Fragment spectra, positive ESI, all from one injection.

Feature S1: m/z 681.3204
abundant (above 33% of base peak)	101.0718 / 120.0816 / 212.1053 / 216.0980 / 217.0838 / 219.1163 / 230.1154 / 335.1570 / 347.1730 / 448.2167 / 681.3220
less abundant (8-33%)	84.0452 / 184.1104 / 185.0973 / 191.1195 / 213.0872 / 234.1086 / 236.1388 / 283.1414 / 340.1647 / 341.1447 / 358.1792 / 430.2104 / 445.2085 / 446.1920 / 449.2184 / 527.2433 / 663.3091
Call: Likely formula C29H44N8O11 ([M+H]+, ion C29H45N8O11+). Observed at 89 s.
Candidates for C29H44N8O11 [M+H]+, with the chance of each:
  CC(NC(=O)C(N)Cc1ccccc1)C(=O)NC(CCC(N)=O)C(=O)NC(C(=O)NC(CCC(N)=O)C(=O)NC(CO)C(=O)O)C(C)O (in silico): 0.19
  something else: 0.81
Peak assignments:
  m/z 84.0452 C4H6NO+
  m/z 101.0718 C4H9N2O+
  m/z 120.0816 C8H10N+
  m/z 185.0973 C13H13O+
  m/z 191.1195 C11H15N2O+
  m/z 213.0872 C9H13N2O4+
  m/z 340.1647 C14H22N5O5+
  m/z 681.3220 C29H45N8O11+ (precursor)

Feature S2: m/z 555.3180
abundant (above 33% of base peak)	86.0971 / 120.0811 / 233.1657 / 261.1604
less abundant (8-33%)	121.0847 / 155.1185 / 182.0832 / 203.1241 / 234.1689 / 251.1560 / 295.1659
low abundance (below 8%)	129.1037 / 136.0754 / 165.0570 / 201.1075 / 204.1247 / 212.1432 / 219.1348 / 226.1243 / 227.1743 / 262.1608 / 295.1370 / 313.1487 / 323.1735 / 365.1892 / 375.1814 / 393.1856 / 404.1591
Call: Likely formula C30H42N4O6 ([M+H]+, ion C30H43N4O6+). Observed at 183 s.
Candidates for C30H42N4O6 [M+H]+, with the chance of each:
  CC(C)CC(NC(=O)C(N)Cc1ccccc1)C(=O)NC(CC(C)C)C(=O)NC(Cc1ccc(O)cc1)C(=O)O (in silico): 0.07
  CCC(C)C(NC(=O)C(N)Cc1ccccc1)C(=O)NC(CC(C)C)C(=O)NC(Cc1ccc(O)cc1)C(=O)O (in silico): 0.04
  something else: 0.89
Peak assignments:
  m/z 86.0971 C5H12N+
  m/z 120.0811 C8H10N+
  m/z 129.1037 C6H13N2O+
  m/z 155.1185 C8H15N2O+
  m/z 182.0832 C9H12NO3+
  m/z 212.1432 C15H18N+
  m/z 219.1348 C9H19N2O4+
  m/z 226.1243 C15H16NO+
  m/z 233.1657 C14H21N2O+
  m/z 251.1560 C17H19N2+
  m/z 261.1604 C15H21N2O2+
  m/z 295.1659 C15H23N2O4+
  m/z 323.1735 C15H23N4O4+
  m/z 365.1892 C22H25N2O3+ loss of C8H18N2O3
  m/z 375.1814 C21H27O6+ loss of C9H16N4

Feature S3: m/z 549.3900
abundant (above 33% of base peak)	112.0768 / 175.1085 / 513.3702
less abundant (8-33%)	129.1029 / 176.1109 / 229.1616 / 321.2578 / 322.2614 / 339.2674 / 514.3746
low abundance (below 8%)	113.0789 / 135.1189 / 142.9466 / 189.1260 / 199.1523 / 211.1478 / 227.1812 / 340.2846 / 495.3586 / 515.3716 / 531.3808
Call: Likely formula C31H52N2O6 ([M+H]+, ion C31H53N2O6+). Observed at 290 s.
Candidates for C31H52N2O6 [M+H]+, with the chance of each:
  CC(=O)NC(CCCNC(=O)CCC(C)C1CCC2C3CCC4CC(O)CCC4(C)C3CC(O)C12C)C(=O)O: 0.17
  CC(=O)NC(CCCNC(=O)CCC(C)C1CCC2C3C(O)CC4CC(O)CCC4(C)C3CCC12C)C(=O)O: 0.14
  CC(=O)NCCCC(NC(=O)CCC(C)C1CCC2C3CCC4CC(O)CCC4(C)C3CC(O)C12C)C(=O)O (in silico): 0.11
  CC(=O)NC(CCCNC(=O)CCC(C)C1CCC2C3CC(O)C4CC(O)CCC4(C)C3CCC12C)C(=O)O: 0.09
  something else: 0.49
Peak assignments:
  m/z 112.0768 C6H10NO+
  m/z 129.1029 C6H13N2O+
  m/z 175.1085 C7H15N2O3+
  m/z 227.1812 C17H23+
  m/z 322.2614 C16H36NO5+
  m/z 339.2674 C19H35N2O3+
  m/z 340.2846 C20H38NO3+
  m/z 513.3702 C31H49N2O4+ loss of 2 H2O
  m/z 531.3808 C31H51N2O5+ loss of H2O

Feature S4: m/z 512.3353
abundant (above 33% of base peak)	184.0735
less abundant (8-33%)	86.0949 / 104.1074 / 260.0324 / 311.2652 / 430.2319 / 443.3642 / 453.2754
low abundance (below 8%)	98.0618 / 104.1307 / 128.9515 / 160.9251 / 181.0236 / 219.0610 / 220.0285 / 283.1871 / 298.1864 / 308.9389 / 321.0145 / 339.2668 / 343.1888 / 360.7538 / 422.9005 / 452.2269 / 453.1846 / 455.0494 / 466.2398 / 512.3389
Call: Composition C24H51NO8P+; not identified further. Observed at 290 s.
Peak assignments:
  m/z 104.1074 C5H14NO+
  m/z 184.0735 C5H15NO4P+
  m/z 339.2668 C17H40O4P+ loss of C7H11NO4
  m/z 343.1888 C14H32O7P+ loss of C10H19NO
  m/z 512.3389 C24H51NO8P+ (precursor)

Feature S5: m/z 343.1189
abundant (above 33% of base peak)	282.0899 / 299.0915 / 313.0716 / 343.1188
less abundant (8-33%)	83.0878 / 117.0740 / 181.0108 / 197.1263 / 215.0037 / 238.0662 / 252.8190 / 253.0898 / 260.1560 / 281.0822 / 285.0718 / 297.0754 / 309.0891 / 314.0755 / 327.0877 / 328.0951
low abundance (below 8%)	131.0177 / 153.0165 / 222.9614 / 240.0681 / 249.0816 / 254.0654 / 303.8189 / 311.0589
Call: Likely formula C19H18O6 ([M+H]+, ion C19H19O6+). Likely class: Flavonoids. Observed at 299 s.
Peak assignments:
  m/z 281.0822 C17H13O4+ loss of C2H6O2
  m/z 282.0899 C17H14O4+•
  m/z 299.0915 C17H15O5+ loss of C2H4O
  m/z 313.0716 C17H13O6+ loss of C2H6
  m/z 327.0877 C18H15O6+ loss of CH4
  m/z 328.0951 C18H16O6+•
  m/z 343.1188 C19H19O6+ (precursor)

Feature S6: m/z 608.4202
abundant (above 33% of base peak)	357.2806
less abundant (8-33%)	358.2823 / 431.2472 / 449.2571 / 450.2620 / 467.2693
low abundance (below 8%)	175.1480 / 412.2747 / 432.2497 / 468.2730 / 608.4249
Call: No confident match or formula. Observed at 357 s.

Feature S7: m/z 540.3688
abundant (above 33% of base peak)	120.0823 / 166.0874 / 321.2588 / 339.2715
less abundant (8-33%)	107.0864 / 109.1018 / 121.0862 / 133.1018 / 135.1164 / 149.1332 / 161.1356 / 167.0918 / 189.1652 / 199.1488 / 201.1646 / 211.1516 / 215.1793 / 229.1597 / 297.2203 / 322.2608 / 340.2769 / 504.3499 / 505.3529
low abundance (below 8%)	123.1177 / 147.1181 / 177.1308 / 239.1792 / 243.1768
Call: C33H49NO5, seen as [M+H]+. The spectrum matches Phe-DCA, CC(CCC(=O)NC(Cc1ccccc1)C(=O)O)C1CCC2C3CCC4CC(O)CCC4(C)C3CC(O)C12C (MSI level 2). The spectrum does not separate it from Phenylalanine conjugated chenodeoxycholic acid (CC(CCC(=O)NC(Cc1ccccc1)C(=O)O)C1CCC2C3C(O)CC4CC(O)CCC4(C)C3CCC12C). Observed at 374 s.
Peak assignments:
  m/z 107.0864 C8H11+
  m/z 109.1018 C8H13+
  m/z 120.0823 C8H10N+
  m/z 133.1018 C10H13+
  m/z 147.1181 C11H15+
  m/z 149.1332 C11H17+
  m/z 166.0874 C9H12NO2+
  m/z 199.1488 C15H19+
  m/z 201.1646 C15H21+
  m/z 229.1597 C16H21O+
  m/z 243.1768 C17H23O+
  m/z 321.2588 C24H33+
  m/z 339.2715 C24H35O+
  m/z 504.3499 C33H46NO3+ loss of 2 H2O

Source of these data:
Sample origin: Enterococcus faecium
Acquired on: maXis
Sample metadata: medium: fecal culture medium with bile salts; time: 72 h anaerobic incubation; method: polar C18 reverse phase, positive ESI, maXis Q-ToF; strain: Enterococcus faecium 503; material: bacterial culture; extract: methanol
Data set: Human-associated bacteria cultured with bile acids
